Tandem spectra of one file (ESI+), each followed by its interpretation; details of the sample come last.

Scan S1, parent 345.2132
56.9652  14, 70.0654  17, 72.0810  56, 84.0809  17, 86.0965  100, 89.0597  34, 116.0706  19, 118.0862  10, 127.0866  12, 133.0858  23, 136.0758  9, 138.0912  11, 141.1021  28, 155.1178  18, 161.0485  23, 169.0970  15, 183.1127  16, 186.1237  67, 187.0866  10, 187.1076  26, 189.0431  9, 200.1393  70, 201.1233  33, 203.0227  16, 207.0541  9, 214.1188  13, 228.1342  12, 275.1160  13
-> Likely formula C15H28N4O5 ([M+H]+, ion C15H29N4O5+). Elutes at 1.7 min.
Peaks: 228.1342: C10H18N3O3+ | 214.1188: C9H16N3O3+ | 201.1233: C9H17N2O3+ | 200.1393: C9H18N3O2+ | 187.1076: C8H15N2O3+ | 187.0866: C11H11N2O+ | 186.1237: C8H16N3O2+ | 183.1127: C9H15N2O2+ | 169.0970: C8H13N2O2+ | 155.1178: C8H15N2O+ | 141.1021: C7H13N2O+ | 138.0912: C8H12NO+ | 136.0758: C8H10NO+ | 127.0866: C6H11N2O+ | 118.0862: C5H12NO2+ | 116.0706: C5H10NO2+ | 89.0597: C4H9O2+ | 86.0965: C5H12N+ | 84.0809: C5H10N+ | 72.0810: C4H10N+ | 70.0654: C4H8N+

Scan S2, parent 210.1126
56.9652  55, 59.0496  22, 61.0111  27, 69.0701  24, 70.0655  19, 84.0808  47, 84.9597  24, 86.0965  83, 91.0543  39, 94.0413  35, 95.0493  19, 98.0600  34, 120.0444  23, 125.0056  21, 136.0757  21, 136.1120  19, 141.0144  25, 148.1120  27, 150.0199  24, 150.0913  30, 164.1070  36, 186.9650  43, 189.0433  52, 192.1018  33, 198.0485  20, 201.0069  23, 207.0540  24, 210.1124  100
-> The ion is C11H16NO3+. Elutes at 1.2 min.
Peaks: 210.1124: C11H16NO3+ (precursor) | 192.1018: C11H14NO2+ | 164.1070: C10H14NO+ | 150.0913: C9H12NO+ | 148.1120: C10H14N+ | 136.1120: C9H14N+ | 136.0757: C8H10NO+ | 120.0444: C7H6NO+ | 98.0600: C5H8NO+ | 95.0493: C6H7O+ | 94.0413: C6H6O+• | 91.0543: C7H7+ | 86.0965: C5H12N+ | 84.0808: C5H10N+ | 70.0655: C4H8N+ | 69.0701: C5H9+ | 59.0496: C3H7O+
Possible structures for C11H15NO3 [M+H]+ (probability): p-Lactophenetide, CCOc1ccc(NC(=O)C(C)O)cc1: 21% | not listed: 79%

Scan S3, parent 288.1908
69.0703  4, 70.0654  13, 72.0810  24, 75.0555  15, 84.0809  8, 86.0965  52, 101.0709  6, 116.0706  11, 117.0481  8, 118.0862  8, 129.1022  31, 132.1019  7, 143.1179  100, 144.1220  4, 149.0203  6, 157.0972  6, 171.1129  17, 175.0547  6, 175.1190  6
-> Likely formula C13H25N3O4 ([M+H]+, ion C13H26N3O4+). Elutes at 1.7 min.
Peaks: 171.1129: C8H15N2O2+ | 157.0972: C7H13N2O2+ | 143.1179: C7H15N2O+ | 132.1019: C6H14NO2+ | 129.1022: C6H13N2O+ | 118.0862: C5H12NO2+ | 116.0706: C5H10NO2+ | 101.0709: C4H9N2O+ | 86.0965: C5H12N+ | 84.0809: C5H10N+ | 75.0555: C2H7N2O+ | 72.0810: C4H10N+ | 70.0654: C4H8N+
Possible structures for C13H25N3O4 [M+H]+ (probability): Gly-Ile-Val, CCC(C)C(NC(=O)CN)C(=O)NC(C(=O)O)C(C)C: 23% | Gly-Leu-Val, CC(C)CC(NC(=O)CN)C(=O)NC(C(=O)O)C(C)C: 7% | not listed: 70%

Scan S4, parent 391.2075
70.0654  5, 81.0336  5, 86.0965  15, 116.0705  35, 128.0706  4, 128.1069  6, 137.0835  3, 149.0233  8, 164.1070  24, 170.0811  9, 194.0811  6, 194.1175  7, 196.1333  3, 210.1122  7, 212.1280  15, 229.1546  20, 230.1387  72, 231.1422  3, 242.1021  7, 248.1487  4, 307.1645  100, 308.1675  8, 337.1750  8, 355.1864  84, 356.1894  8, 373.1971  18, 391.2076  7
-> Likely formula C17H30N2O8 ([M+H]+, ion C17H31N2O8+). Likely class: Carboxylic acids and derivatives. Elutes at 1.1 min.
Peaks: 391.2076: C17H31N2O8+ (precursor) | 373.1971: C17H29N2O7+ | 355.1864: C17H27N2O6+ | 337.1750: C17H25N2O5+ | 307.1645: C16H23N2O4+ | 242.1021: C11H16NO5+ | 230.1387: C11H20NO4+ | 229.1546: C11H21N2O3+ | 212.1280: C11H18NO3+ | 210.1122: C11H16NO3+ | 194.1175: C11H16NO2+ | 194.0811: C10H12NO3+ | 170.0811: C8H12NO3+ | 164.1070: C10H14NO+ | 149.0233: C8H5O3+ | 128.1069: C7H14NO+ | 116.0705: C5H10NO2+ | 86.0965: C5H12N+ | 81.0336: C5H5O+ | 70.0654: C4H8N+
Possible structures for C17H30N2O8 [M+H]+ (probability): CC(C)CC(NCC(=O)C(O)C(O)C(O)CO)C(=O)N1CCCC1C(=O)O (in silico): 15% | not listed: 85%

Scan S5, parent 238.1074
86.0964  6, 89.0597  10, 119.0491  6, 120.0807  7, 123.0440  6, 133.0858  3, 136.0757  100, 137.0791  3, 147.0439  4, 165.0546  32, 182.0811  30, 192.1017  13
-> C12H15NO4, [M+H]+, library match (level 2). SMILES C(=O)(CC)NC(Cc1ccc(O)cc1)C(=O)O. Elutes at 1.7 min.
Peaks: 192.1017: C11H14NO2+ | 182.0811: C9H12NO3+ from *NC(Cc1ccc(O)cc1)C(=O)O | 165.0546: C9H9O3+ from *C(Cc1ccc(O)cc1)C(=O)O | 147.0439: C9H7O2+ | 136.0757: C8H10NO+ tyrosine immonium | 123.0440: C7H7O2+ | 119.0491: C8H7O+ | 89.0597: C4H9O2+ | 86.0964: C5H12N+

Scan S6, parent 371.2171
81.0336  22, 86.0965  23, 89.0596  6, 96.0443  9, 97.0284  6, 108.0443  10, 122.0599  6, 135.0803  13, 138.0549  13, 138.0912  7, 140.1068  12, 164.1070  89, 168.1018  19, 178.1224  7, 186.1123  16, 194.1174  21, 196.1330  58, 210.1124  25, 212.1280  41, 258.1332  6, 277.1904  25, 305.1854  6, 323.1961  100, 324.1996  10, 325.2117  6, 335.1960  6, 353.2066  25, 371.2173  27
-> Best ion formula, uncertain: C18H31N2O6+. Elutes at 1.9 min.
Peaks: 371.2173: C18H31N2O6+ (precursor) | 353.2066: C18H29N2O5+ | 335.1960: C18H27N2O4+ | 325.2117: C17H29N2O4+ | 323.1961: C17H27N2O4+ | 305.1854: C17H25N2O3+ | 277.1904: C16H25N2O2+ | 258.1332: C12H20NO5+ | 212.1280: C11H18NO3+ | 210.1124: C11H16NO3+ | 196.1330: C11H18NO2+ | 194.1174: C11H16NO2+ | 186.1123: C9H16NO3+ | 178.1224: C11H16NO+ | 168.1018: C9H14NO2+ | 164.1070: C10H14NO+ | 140.1068: C8H14NO+ | 138.0912: C8H12NO+ | 138.0549: C7H8NO2+ | 135.0803: C9H11O+ | 122.0599: C7H8NO+ | 108.0443: C6H6NO+ | 97.0284: C5H5O2+ | 96.0443: C5H6NO+ | 89.0596: C4H9O2+ | 86.0965: C5H12N+ | 81.0336: C5H5O+

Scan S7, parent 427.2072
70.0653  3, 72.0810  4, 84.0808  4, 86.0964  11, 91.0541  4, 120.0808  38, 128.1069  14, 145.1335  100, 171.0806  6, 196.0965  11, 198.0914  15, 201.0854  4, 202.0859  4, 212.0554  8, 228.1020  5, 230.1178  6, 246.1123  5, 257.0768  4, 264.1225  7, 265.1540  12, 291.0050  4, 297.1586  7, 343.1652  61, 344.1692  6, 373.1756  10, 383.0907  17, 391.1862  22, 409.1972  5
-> Likely formula C20H30N2O8 ([M+H]+, ion C20H31N2O8+). Likely class: Carboxylic acids and derivatives. Elutes at 1.4 min.
Peaks: 409.1972: C20H29N2O7+ | 391.1862: C20H27N2O6+ | 373.1756: C20H25N2O5+ | 343.1652: C19H23N2O4+ | 297.1586: C18H21N2O2+ | 265.1540: C14H21N2O3+ | 264.1225: C14H18NO4+ | 257.0768: C10H13N2O6+ | 246.1123: C14H16NO3+ | 230.1178: C14H16NO2+ | 228.1020: C14H14NO2+ | 212.0554: C9H10NO5+ | 202.0859: C12H12NO2+ | 198.0914: C13H12NO+ | 196.0965: C10H14NO3+ | 171.0806: C12H11O+ | 145.1335: C7H17N2O+ | 128.1069: C7H14NO+ | 120.0808: C8H10N+ | 86.0964: C5H12N+ | 84.0808: C5H10N+
Possible structures for C20H30N2O8 [M+H]+ (probability): CC(C)C(NC(=O)C(Cc1ccccc1)NCC(=O)C(O)C(O)C(O)CO)C(=O)O (in silico): 13% | not listed: 87%

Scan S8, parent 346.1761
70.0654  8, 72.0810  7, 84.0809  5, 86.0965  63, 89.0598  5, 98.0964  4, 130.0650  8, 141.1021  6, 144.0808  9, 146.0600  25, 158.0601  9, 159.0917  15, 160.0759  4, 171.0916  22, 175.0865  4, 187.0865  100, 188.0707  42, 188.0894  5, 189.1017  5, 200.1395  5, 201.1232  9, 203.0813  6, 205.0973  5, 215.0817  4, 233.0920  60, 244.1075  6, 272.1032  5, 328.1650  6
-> Likely formula C18H23N3O4 ([M+H]+, ion C18H24N3O4+). Likely class: Carboxylic acids and derivatives. Elutes at 1.5 min.
Peaks: 328.1650: C18H22N3O3+ | 272.1032: C14H14N3O3+ | 244.1075: C13H14N3O2+ | 233.0920: C12H13N2O3+ | 215.0817: C12H11N2O2+ | 205.0973: C11H13N2O2+ | 203.0813: C11H11N2O2+ | 201.1232: C9H17N2O3+ | 200.1395: C9H18N3O2+ | 189.1017: C11H13N2O+ | 188.0707: C11H10NO2+ | 187.0865: C11H11N2O+ | 175.0865: C10H11N2O+ | 171.0916: C11H11N2+ | 160.0759: C10H10NO+ | 159.0917: C10H11N2+ | 158.0601: C10H8NO+ | 146.0600: C9H8NO+ | 144.0808: C10H10N+ | 141.1021: C7H13N2O+ | 130.0650: C9H8N+ | 98.0964: C6H12N+ | 86.0965: C5H12N+ | 84.0809: C5H10N+ | 72.0810: C4H10N+ | 70.0654: C4H8N+

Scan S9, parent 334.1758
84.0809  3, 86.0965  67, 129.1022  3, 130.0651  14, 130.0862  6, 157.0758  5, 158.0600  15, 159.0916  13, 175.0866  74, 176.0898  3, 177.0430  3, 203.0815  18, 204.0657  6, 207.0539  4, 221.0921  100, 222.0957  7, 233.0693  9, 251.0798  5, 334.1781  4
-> Likely formula C17H23N3O4 ([M+H]+, ion C17H24N3O4+). Elutes at 1.1 min.
Peaks: 334.1781: C17H24N3O4+ (precursor) | 221.0921: C11H13N2O3+ | 204.0657: C11H10NO3+ | 203.0815: C11H11N2O2+ | 175.0866: C10H11N2O+ | 159.0916: C10H11N2+ | 158.0600: C10H8NO+ | 157.0758: C10H9N2+ | 130.0862: C6H12NO2+ | 130.0651: C9H8N+ | 86.0965: C5H12N+
Possible structures for C17H23N3O4 [M+H]+ (probability): CC(C)CC(N)C(=O)NC(CC1C(=O)Nc2ccccc21)C(=O)O (in silico): 11% | not listed: 89%

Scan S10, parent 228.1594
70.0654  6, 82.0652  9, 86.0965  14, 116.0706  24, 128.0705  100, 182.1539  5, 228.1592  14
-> Likely formula C12H21NO3 ([M+H]+, ion C12H22NO3+). Likely class: Carboxylic acids and derivatives. Elutes at 1.0 min.
Peaks: 228.1592: C12H22NO3+ (precursor) | 182.1539: C11H20NO+ | 128.0705: C6H10NO2+ | 116.0706: C5H10NO2+ | 86.0965: C5H12N+ | 82.0652: C5H8N+ | 70.0654: C4H8N+

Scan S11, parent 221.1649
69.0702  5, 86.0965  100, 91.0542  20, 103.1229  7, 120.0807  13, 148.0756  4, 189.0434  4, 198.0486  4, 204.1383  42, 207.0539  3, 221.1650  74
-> The ion is C13H21N2O+. Likely class: Benzene and substituted derivatives. Elutes at 1.6 min.
Peaks: 221.1650: C13H21N2O+ (precursor) | 204.1383: C13H18NO+ | 120.0807: C8H10N+ | 103.1229: C5H15N2+ | 91.0542: C7H7+ | 86.0965: C5H12N+ | 69.0702: C5H9+

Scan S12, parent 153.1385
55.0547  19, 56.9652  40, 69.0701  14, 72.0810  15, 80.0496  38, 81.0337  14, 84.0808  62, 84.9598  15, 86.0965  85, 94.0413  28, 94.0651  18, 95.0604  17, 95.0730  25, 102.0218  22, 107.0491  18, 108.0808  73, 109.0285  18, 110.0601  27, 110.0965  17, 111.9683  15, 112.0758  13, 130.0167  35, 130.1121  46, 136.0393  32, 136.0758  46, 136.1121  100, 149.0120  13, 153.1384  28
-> The ion is C9H17N2+. May be an in-source fragment. Elutes at 1.8 min.
Peaks: 153.1384: C9H17N2+ (precursor) | 136.1121: C9H14N+ | 110.0965: C7H12N+ | 108.0808: C7H10N+ | 95.0604: C5H7N2+ | 94.0651: C6H8N+ | 86.0965: C5H12N+ | 84.0808: C5H10N+ | 80.0496: C5H6N+ | 72.0810: C4H10N+ | 69.0701: C5H9+ | 55.0547: C4H7+

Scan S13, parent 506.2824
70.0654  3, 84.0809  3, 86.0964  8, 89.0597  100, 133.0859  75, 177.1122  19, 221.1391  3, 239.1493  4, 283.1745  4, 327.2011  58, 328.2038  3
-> Likely formula C20H40O13 ([M+NH4]+, ion C20H44NO13+). Likely class: Organooxygen compounds. Elutes at 1.7 min.
Peaks: 327.2011: C14H31O8+ | 283.1745: C12H27O7+ | 177.1122: C8H17O4+ | 89.0597: C4H9O2+
Possible structures for C20H40O13 [M+NH4]+ (probability): OCCOCCOCCOCCOCCOCCOCCOC1OC(CO)C(O)C(O)C1O (in silico): 20% | not listed: 80%

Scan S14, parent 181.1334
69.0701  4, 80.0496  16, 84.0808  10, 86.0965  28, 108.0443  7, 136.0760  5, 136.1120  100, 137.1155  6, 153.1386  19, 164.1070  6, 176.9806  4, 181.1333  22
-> Likely formula C10H16N2O ([M+H]+, ion C10H17N2O+). Elutes at 1.8 min.
Peaks: 181.1333: C10H17N2O+ (precursor) | 164.1070: C10H14NO+ | 153.1386: C9H17N2+ | 136.1120: C9H14N+ | 136.0760: C8H10NO+ | 108.0443: C6H6NO+ | 86.0965: C5H12N+ | 84.0808: C5H10N+ | 80.0496: C5H6N+
Possible structures for C10H16N2O [M+H]+ (probability): NCCCCCn1cccc1C=O (in silico): 19% | not listed: 81%

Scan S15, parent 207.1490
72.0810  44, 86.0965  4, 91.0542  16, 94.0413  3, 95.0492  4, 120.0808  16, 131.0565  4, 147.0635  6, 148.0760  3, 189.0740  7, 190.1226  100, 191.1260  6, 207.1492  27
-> The ion is C12H19N2O+. Likely class: Benzene and substituted derivatives. Elutes at 1.1 min.
Peaks: 207.1492: C12H19N2O+ (precursor) | 190.1226: C12H16NO+ | 120.0808: C8H10N+ | 91.0542: C7H7+ | 72.0810: C4H10N+

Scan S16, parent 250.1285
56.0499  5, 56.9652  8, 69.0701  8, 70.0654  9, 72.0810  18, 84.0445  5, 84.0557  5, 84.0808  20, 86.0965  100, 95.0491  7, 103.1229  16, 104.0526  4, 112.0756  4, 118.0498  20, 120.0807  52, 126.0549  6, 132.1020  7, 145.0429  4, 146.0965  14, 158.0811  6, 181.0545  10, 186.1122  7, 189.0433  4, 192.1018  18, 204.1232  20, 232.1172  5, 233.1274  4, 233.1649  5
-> Likely formula C10H19NO6 ([M+H]+, ion C10H20NO6+). Likely class: Carboxylic acids and derivatives. Elutes at 1.3 min.
Peaks: 232.1172: C10H18NO5+ | 204.1232: C9H18NO4+ | 186.1122: C9H16NO3+ | 158.0811: C7H12NO3+ | 132.1020: C6H14NO2+ | 126.0549: C6H8NO2+ | 120.0807: C8H10N+ | 118.0498: C4H8NO3+ | 112.0756: C6H10NO+ | 95.0491: C6H7O+ | 86.0965: C5H12N+ | 84.0808: C5H10N+ | 84.0445: C4H6NO+ | 72.0810: C4H10N+ | 70.0654: C4H8N+ | 69.0701: C5H9+ | 56.0499: C3H6N+
Possible structures for C10H19NO6 [M+H]+ (probability): CCC(C)C(NC(=O)C(O)C(O)CO)C(=O)O (in silico): 14% | Conagenin, CC(O)C(C)C(O)C(=O)NC(C)(CO)C(=O)O: 7% | CC(C)CC(NC(=O)C(O)C(O)CO)C(=O)O (in silico): 4% | not listed: 75%

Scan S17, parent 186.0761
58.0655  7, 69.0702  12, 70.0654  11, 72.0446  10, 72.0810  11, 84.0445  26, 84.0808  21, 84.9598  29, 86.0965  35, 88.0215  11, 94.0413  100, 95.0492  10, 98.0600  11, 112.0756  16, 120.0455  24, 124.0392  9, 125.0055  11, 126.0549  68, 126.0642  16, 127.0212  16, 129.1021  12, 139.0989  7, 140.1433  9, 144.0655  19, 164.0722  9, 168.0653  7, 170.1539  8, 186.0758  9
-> The ion is C8H12NO4+. Elutes at 1.9 min.
Peaks: 186.0758: C8H12NO4+ (precursor) | 168.0653: C8H10NO3+ | 144.0655: C6H10NO3+ | 126.0549: C6H8NO2+ | 124.0392: C6H6NO2+ | 112.0756: C6H10NO+ | 98.0600: C5H8NO+ | 95.0492: C6H7O+ | 94.0413: C6H6O+• | 86.0965: C5H12N+ | 84.0808: C5H10N+ | 84.0445: C4H6NO+ | 72.0810: C4H10N+ | 72.0446: C3H6NO+ | 70.0654: C4H8N+ | 69.0702: C5H9+ | 58.0655: C3H8N+

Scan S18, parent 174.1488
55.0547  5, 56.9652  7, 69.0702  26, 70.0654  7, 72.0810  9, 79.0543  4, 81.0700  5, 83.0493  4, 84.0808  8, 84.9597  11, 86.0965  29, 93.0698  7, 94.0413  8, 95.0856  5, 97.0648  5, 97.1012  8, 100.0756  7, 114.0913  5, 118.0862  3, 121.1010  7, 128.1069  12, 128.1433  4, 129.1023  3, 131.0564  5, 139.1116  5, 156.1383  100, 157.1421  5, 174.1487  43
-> Likely formula C9H19NO2 ([M+H]+, ion C9H20NO2+). Elutes at 1.8 min.
Peaks: 174.1487: C9H20NO2+ (precursor) | 156.1383: C9H18NO+ | 139.1116: C9H15O+ | 128.1433: C8H18N+ | 128.1069: C7H14NO+ | 121.1010: C9H13+ | 114.0913: C6H12NO+ | 100.0756: C5H10NO+ | 97.1012: C7H13+ | 97.0648: C6H9O+ | 95.0856: C7H11+ | 93.0698: C7H9+ | 86.0965: C5H12N+ | 84.0808: C5H10N+ | 83.0493: C5H7O+ | 81.0700: C6H9+ | 72.0810: C4H10N+ | 70.0654: C4H8N+ | 69.0702: C5H9+ | 55.0547: C4H7+

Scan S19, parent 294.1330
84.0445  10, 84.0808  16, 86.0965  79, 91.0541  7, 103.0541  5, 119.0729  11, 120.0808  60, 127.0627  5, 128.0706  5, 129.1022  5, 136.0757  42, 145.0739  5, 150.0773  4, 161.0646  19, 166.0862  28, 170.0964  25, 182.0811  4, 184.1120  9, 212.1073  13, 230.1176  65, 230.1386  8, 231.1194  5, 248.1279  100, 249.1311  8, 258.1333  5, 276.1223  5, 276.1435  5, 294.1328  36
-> Likely formula C15H19NO5 ([M+H]+, ion C15H20NO5+). Likely class: Carboxylic acids and derivatives. Elutes at 1.2 min.
Peaks: 294.1328: C15H20NO5+ (precursor) | 276.1223: C15H18NO4+ | 248.1279: C14H18NO3+ | 230.1176: C14H16NO2+ | 212.1073: C14H14NO+ | 184.1120: C13H14N+ | 182.0811: C9H12NO3+ | 170.0964: C12H12N+ | 166.0862: C9H12NO2+ | 136.0757: C8H10NO+ | 128.0706: C6H10NO2+ | 120.0808: C8H10N+ | 119.0729: C8H9N+• | 103.0541: C8H7+ | 91.0541: C7H7+ | 86.0965: C5H12N+ | 84.0808: C5H10N+ | 84.0445: C4H6NO+
Possible structures for C15H19NO5 [M+H]+ (probability): 6-[(1-carboxy-2-phenylethyl)amino]-6-oxohexanoic acid, O=C(O)CCCCC(=O)NC(Cc1ccccc1)C(=O)O (in silico): 9% | CC(=O)C(CCC(=O)O)NC(Cc1ccccc1)C(=O)O (in silico): 4% | not listed: 87%

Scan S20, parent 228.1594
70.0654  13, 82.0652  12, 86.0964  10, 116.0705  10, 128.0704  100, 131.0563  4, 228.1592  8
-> Likely formula C12H21NO3 ([M+H]+, ion C12H22NO3+). Likely class: Carboxylic acids and derivatives. Elutes at 1.8 min.
Peaks: 228.1592: C12H22NO3+ (precursor) | 128.0704: C6H10NO2+ | 116.0705: C5H10NO2+ | 86.0964: C5H12N+ | 82.0652: C5H8N+ | 70.0654: C4H8N+

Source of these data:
Source: Homo sapiens
Mass spectrometer: Q Exactive
Study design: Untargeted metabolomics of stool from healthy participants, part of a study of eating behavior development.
Extract: ethanol-water (9:1)
Material: stool
Method: C18 RP-UHPLC, Q Exactive, positive mode
Clinical group: healthy
Data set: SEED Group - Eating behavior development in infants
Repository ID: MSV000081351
